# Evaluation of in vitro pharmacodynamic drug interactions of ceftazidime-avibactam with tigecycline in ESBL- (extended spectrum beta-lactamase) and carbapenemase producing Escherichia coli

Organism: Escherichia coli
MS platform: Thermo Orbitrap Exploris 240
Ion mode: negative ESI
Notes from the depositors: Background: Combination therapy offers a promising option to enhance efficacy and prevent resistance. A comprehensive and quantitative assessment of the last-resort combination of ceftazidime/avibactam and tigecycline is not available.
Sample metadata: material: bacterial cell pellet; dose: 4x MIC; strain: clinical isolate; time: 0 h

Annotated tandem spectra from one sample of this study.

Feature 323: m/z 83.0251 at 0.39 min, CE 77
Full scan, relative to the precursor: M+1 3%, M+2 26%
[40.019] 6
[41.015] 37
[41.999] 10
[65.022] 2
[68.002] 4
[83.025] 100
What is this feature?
Ion C3H3N2O-, likely [M-H]- of C3H4N2O; structure open. Confidence 0.97.
Ranked candidates for C3H4N2O [M-H]-: N-cyanoacetamide, CC(=O)NC#N (25%); other (75%)
Peak assignments: 83.025 C3H3N2O- (precursor); 68.002 C2N2O-•; 41.999 CNO- loss of C2H3N; 40.019 C2H2N- loss of HNCO

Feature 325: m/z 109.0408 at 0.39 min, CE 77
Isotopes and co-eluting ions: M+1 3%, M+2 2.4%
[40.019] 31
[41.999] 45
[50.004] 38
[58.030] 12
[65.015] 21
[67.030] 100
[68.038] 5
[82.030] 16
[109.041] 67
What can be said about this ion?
Composition C5H5N2O-; not identified further. Confidence 1.00.
Peak assignments: 109.041 C5H5N2O- (precursor); 82.030 C4H4NO- loss of HCN; 67.030 C3H3N2- loss of C2H2O; 65.015 C3HN2- loss of C2H4O; 50.004 C3N- loss of C2H5NO; 41.999 CNO- loss of C4H5N; 40.019 C2H2N- loss of C3H3NO

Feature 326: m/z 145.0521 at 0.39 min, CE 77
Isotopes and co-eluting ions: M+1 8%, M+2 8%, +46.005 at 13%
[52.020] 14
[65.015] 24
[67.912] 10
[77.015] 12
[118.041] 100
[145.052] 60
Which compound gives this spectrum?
Ion C7H5N4-, likely [M-H]- of C7H6N4; structure open. Confidence 0.97.
Peak assignments: 145.052 C7H5N4- (precursor); 118.041 C6H4N3- loss of HCN; 77.015 C4HN2- loss of C3H4N2; 65.015 C3HN2- loss of C4H4N2; 52.020 C3H2N- loss of C4H3N3

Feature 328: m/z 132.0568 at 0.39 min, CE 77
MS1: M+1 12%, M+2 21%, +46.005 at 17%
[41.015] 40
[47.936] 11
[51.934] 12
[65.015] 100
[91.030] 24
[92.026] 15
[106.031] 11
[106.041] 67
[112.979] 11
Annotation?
Composition C7H6N3-; not identified further. Confidence 1.00.
Peak assignments: 106.041 C5H4N3- loss of C2H2; 92.026 C4H2N3- loss of C3H4; 91.030 C5H3N2- loss of C2H3N; 65.015 C3HN2- loss of C4H5N

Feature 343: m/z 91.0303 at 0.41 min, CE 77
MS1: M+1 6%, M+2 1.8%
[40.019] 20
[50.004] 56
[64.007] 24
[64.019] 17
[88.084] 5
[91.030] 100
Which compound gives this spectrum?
Composition C5H3N2-; not identified further. Confidence 1.00.
Peak assignments: 91.030 C5H3N2- (precursor); 64.019 C4H2N- loss of HCN; 64.007 C3N2-•; 50.004 C3N- loss of C2H3N

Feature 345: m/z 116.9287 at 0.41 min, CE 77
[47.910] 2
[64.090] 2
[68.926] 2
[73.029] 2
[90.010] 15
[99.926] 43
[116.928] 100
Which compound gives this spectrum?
Unassigned.

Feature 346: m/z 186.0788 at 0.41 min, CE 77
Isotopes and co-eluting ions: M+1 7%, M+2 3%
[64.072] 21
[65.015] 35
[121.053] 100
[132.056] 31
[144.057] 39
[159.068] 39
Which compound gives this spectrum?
Ion C9H8N5-, likely [M-H]- of C9H9N5; structure open. Confidence 0.93.
Peak assignments: 159.068 C8H7N4- loss of HCN; 144.057 C8H6N3- loss of CH2N2; 132.056 C7H6N3- loss of C2H2N2; 121.053 C5H5N4- loss of C4H3N; 65.015 C3HN2-

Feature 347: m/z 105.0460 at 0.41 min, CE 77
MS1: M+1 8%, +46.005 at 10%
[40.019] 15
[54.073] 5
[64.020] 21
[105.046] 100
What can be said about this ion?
Composition C6H5N2-; not identified further. Confidence 0.98.
Peak assignments: 105.046 C6H5N2- (precursor); 64.020 C4H2N- loss of C2H3N; 40.019 C2H2N- loss of C4H3N

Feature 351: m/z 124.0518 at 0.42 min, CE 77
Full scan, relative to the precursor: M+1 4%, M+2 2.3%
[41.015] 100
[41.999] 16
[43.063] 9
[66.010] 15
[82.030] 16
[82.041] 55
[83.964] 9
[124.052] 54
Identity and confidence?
Ion C5H6N3O-, likely [M-H]- of C5H7N3O; structure open. Confidence 0.98.
Ranked candidates for C5H7N3O [M-H]-: CC1=NC(=N)NC(=O)C1 (in silico) (6%); 6-amino-2-imino-3H-pyridin-4-ol, N=C1CC(O)=CC(N)=N1 (4%); other (90%)
Peak assignments: 124.052 C5H6N3O- (precursor); 82.041 C3H4N3- loss of C2H2O; 82.030 C4H4NO- loss of CH2N2; 41.999 CNO- loss of C4H6N2

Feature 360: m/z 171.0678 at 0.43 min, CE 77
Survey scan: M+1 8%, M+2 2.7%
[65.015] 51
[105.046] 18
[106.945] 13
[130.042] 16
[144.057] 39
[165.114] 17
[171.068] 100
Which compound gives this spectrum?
Composition C9H7N4-; not identified further. Confidence 1.00.
Peak assignments: 171.068 C9H7N4- (precursor); 144.057 C8H6N3- loss of HCN; 130.042 C7H4N3- loss of C2H3N; 105.046 C6H5N2- loss of C3H2N2; 65.015 C3HN2-

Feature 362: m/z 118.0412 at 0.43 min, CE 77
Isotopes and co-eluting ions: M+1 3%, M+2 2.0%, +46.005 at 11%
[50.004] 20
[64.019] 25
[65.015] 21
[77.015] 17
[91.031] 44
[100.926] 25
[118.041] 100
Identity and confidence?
Ion C6H4N3-, likely [M-H]- of C6H5N3; structure open. Confidence 0.98.
Ranked candidates for C6H5N3 [M-H]-: 5H-pyrrolo[2,3-b]pyrazine, c1cnc2[nH]ccc2n1 (7%); propane-1,1,3-tricarbonitrile, N#CCCC(C#N)C#N (5%); Pyrazolopyrimidine, c1cnc2ccnn2c1 (3%); other (85%)
Peak assignments: 118.041 C6H4N3- (precursor); 91.031 C5H3N2- loss of HCN; 77.015 C4HN2- loss of C2H3N; 65.015 C3HN2- loss of C3H3N; 64.019 C4H2N- loss of C2H2N2; 50.004 C3N- loss of C3H4N2

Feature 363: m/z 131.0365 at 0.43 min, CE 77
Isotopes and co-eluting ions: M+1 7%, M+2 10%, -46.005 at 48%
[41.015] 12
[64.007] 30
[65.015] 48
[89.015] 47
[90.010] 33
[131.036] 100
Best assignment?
Composition C6H3N4-; not identified further. Likely class: Organonitrogen compounds. Confidence 1.00.
Peak assignments: 131.036 C6H3N4- (precursor); 90.010 C4N3- loss of C2H3N; 65.015 C3HN2- loss of C3H2N2; 64.007 C3N2-•

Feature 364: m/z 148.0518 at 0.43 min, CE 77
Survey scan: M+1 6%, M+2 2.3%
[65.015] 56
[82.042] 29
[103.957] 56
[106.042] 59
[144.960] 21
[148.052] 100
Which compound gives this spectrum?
Ion C7H6N3O-, likely [M-H]- of C7H7N3O; structure open. Confidence 0.93.
Ranked candidates for C7H7N3O [M-H]-: 5-methyl-1H-pyrazolo[1,5-a]pyrimidin-7-one, Cc1cc(=O)n2[nH]ccc2n1 (9%); 4-amino-6-methyl-2-oxo-1H-pyridine-3-carbonitrile, Cc1cc(N)c(C#N)c(=O)[nH]1 (3%); other (88%)
Peak assignments: 148.052 C7H6N3O- (precursor); 106.042 C5H4N3- loss of C2H2O; 82.042 C3H4N3- loss of C4H2O; 65.015 C3HN2- loss of C4H5NO

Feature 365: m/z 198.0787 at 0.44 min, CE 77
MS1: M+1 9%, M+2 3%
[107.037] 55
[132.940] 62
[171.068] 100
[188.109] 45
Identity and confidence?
Composition C10H8N5-; not identified further. Confidence 0.91.
Peak assignments: 171.068 C9H7N4- loss of HCN; 107.037 C4H3N4- loss of C6H5N

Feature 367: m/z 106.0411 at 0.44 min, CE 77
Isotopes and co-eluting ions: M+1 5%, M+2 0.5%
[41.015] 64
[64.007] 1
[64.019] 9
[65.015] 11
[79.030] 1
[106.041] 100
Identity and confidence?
Composition C5H4N3-; not identified further. Confidence 1.00.
Peak assignments: 106.041 C5H4N3- (precursor); 65.015 C3HN2- loss of C2H3N; 64.019 C4H2N- loss of CH2N2

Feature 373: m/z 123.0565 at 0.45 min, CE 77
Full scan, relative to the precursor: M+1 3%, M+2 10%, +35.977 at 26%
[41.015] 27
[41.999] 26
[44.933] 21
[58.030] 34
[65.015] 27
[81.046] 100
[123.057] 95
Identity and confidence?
Ion C6H7N2O-, likely [M-H]- of C6H8N2O; structure open. Confidence 0.94.
Ranked candidates for C6H8N2O [M-H]-: 2-methyl-4-methylidene-1H-pyrimidin-6-one, C=C1CC(=O)NC(C)=N1 (16%); N-[(E)-1-cyanoprop-1-en-2-yl]acetamide, CC(=O)NC(C)=CC#N (16%); N-(2H-pyrrol-5-yl)acetamide, CC(=O)NC1=NCC=C1 (16%); other (52%)
Peak assignments: 123.057 C6H7N2O- (precursor); 81.046 C4H5N2- loss of C2H2O; 65.015 C3HN2- loss of C3H6O; 58.030 C2H4NO- loss of C4H3N; 41.999 CNO- loss of C5H7N

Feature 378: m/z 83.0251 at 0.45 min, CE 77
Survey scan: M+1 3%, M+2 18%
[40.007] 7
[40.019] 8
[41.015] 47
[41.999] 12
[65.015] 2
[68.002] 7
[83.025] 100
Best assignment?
Ion C3H3N2O-, likely [M-H]- of C3H4N2O; structure open. Confidence 0.98.
Ranked candidates for C3H4N2O [M-H]-: N-cyanoacetamide, CC(=O)NC#N (25%); other (75%)
Peak assignments: 83.025 C3H3N2O- (precursor); 68.002 C2N2O-•; 65.015 C3HN2- loss of H2O; 41.999 CNO- loss of C2H3N; 40.019 C2H2N- loss of HNCO

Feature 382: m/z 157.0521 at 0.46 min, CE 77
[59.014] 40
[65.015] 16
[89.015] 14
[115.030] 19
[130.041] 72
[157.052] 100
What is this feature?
Ion C8H5N4-, likely [M-H]- of C8H6N4; structure open. Confidence 0.93.
Ranked candidates for C8H6N4 [M-H]-: [3-(cyanoamino)phenyl]cyanamide, N#CNc1cccc(NC#N)c1 (5%); [2-(cyanoamino)phenyl]cyanamide, N#CNc1ccccc1NC#N (5%); quinoxaline-2,3-diimine, N=C1N=c2ccccc2=NC1=N (5%); [4-(cyanoamino)phenyl]cyanamide, N#CNc1ccc(NC#N)cc1 (4%); other (81%)
Peak assignments: 157.052 C8H5N4- (precursor); 130.041 C7H4N3- loss of HCN; 65.015 C3HN2- loss of C5H4N2

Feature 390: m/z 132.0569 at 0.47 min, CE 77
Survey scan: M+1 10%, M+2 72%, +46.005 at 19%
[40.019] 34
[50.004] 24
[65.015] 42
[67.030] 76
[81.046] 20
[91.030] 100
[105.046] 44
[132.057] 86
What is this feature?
Composition C7H6N3-; not identified further. Confidence 1.00.
Peak assignments: 132.057 C7H6N3- (precursor); 105.046 C6H5N2- loss of HCN; 91.030 C5H3N2- loss of C2H3N; 67.030 C3H3N2- loss of C4H3N; 65.015 C3HN2- loss of C4H5N; 50.004 C3N- loss of C4H6N2; 40.019 C2H2N- loss of C5H4N2

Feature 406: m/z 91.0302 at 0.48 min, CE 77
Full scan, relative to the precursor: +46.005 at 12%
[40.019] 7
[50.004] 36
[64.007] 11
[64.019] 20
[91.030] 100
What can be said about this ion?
Ion C5H3N2-, likely [M-H]- of C5H4N2; structure open. Confidence 0.98.
Ranked candidates for C5H4N2 [M-H]-: Pyrrole-2-carbonitrile, N#Cc1ccc[nH]1 (8%); 1H-pyrrole-3-carbonitrile, N#Cc1cc[nH]c1 (6%); other (86%)
Peak assignments: 91.030 C5H3N2- (precursor); 64.019 C4H2N- loss of HCN; 64.007 C3N2-•; 50.004 C3N- loss of C2H3N

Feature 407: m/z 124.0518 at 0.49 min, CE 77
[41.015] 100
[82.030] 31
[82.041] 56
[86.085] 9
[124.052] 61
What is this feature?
Composition C5H6N3O-; not identified further. Confidence 1.00.
Peak assignments: 124.052 C5H6N3O- (precursor); 82.041 C3H4N3- loss of C2H2O; 82.030 C4H4NO- loss of CH2N2

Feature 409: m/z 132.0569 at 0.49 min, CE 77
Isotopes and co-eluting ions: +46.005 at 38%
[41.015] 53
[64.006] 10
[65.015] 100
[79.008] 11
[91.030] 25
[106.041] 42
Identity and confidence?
Composition C7H6N3-; not identified further. Confidence 1.00.
Peak assignments: 106.041 C5H4N3- loss of C2H2; 91.030 C5H3N2- loss of C2H3N; 65.015 C3HN2- loss of C4H5N; 64.006 C3N2-•

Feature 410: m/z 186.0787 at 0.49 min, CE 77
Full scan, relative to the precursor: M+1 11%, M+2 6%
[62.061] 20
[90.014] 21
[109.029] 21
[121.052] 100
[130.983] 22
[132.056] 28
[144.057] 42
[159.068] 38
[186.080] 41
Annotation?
Ion C9H8N5-, likely [M-H]- of C9H9N5; structure open. Confidence 0.96.
Peak assignments: 186.080 C9H8N5- (precursor); 159.068 C8H7N4- loss of HCN; 144.057 C8H6N3- loss of CH2N2; 132.056 C7H6N3- loss of C2H2N2; 121.052 C5H5N4- loss of C4H3N

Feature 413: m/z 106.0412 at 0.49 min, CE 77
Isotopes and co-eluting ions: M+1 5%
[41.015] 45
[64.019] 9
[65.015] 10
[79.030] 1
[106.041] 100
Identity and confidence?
Composition C5H4N3-; not identified further. Confidence 1.00.
Peak assignments: 106.041 C5H4N3- (precursor); 65.015 C3HN2- loss of C2H3N; 64.019 C4H2N- loss of CH2N2

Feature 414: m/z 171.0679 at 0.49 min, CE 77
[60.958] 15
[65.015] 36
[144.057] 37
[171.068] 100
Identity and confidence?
Ion C9H7N4-, likely [M-H]- of C9H8N4; structure open. Confidence 0.91.
Peak assignments: 171.068 C9H7N4- (precursor); 144.057 C8H6N3- loss of HCN; 65.015 C3HN2-

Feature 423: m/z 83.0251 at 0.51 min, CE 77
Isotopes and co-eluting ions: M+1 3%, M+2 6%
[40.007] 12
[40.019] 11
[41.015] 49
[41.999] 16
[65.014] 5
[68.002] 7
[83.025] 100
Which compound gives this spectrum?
Composition C3H3N2O-; not identified further. Confidence 1.00.
Peak assignments: 83.025 C3H3N2O- (precursor); 68.002 C2N2O-•; 65.014 C3HN2- loss of H2O; 41.999 CNO- loss of C2H3N; 40.019 C2H2N- loss of HNCO

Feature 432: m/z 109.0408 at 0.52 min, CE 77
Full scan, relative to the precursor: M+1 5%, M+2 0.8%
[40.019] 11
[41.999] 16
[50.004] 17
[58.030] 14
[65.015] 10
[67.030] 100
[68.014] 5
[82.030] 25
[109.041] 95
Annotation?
Ion C5H5N2O-, likely [M-H]- of C5H6N2O; structure open. Confidence 0.99.
Ranked candidates for C5H6N2O [M-H]-: N-[(Z)-2-cyanoethenyl]acetamide, CC(=O)NC=CC#N (31%); N-(1-cyanoethenyl)acetamide, C=C(C#N)NC(C)=O (8%); other (61%)
Peak assignments: 109.041 C5H5N2O- (precursor); 82.030 C4H4NO- loss of HCN; 68.014 C3H2NO- loss of C2H3N; 67.030 C3H3N2- loss of C2H2O; 65.015 C3HN2- loss of C2H4O; 50.004 C3N- loss of C2H5NO; 41.999 CNO- loss of C4H5N; 40.019 C2H2N- loss of C3H3NO

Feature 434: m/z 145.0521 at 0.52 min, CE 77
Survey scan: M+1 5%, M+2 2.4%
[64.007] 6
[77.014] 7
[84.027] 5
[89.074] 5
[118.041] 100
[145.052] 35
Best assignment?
Ion C7H5N4-, likely [M-H]- of C7H6N4; structure open. Confidence 0.97.
Peak assignments: 145.052 C7H5N4- (precursor); 118.041 C6H4N3- loss of HCN; 77.014 C4HN2- loss of C3H4N2

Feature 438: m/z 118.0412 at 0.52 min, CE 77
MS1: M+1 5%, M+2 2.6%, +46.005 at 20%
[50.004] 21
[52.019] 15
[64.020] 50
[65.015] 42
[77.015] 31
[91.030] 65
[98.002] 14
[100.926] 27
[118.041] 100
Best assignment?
Composition C6H4N3-; not identified further. Confidence 1.00.
Peak assignments: 118.041 C6H4N3- (precursor); 91.030 C5H3N2- loss of HCN; 77.015 C4HN2- loss of C2H3N; 65.015 C3HN2- loss of C3H3N; 64.020 C4H2N- loss of C2H2N2; 52.019 C3H2N- loss of C3H2N2; 50.004 C3N- loss of C3H4N2

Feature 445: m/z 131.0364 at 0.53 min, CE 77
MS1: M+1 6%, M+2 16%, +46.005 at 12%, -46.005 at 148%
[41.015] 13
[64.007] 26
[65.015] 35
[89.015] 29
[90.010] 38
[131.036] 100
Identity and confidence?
Composition C6H3N4-; not identified further. Confidence 1.00.
Peak assignments: 131.036 C6H3N4- (precursor); 90.010 C4N3- loss of C2H3N; 65.015 C3HN2- loss of C3H2N2; 64.007 C3N2-•
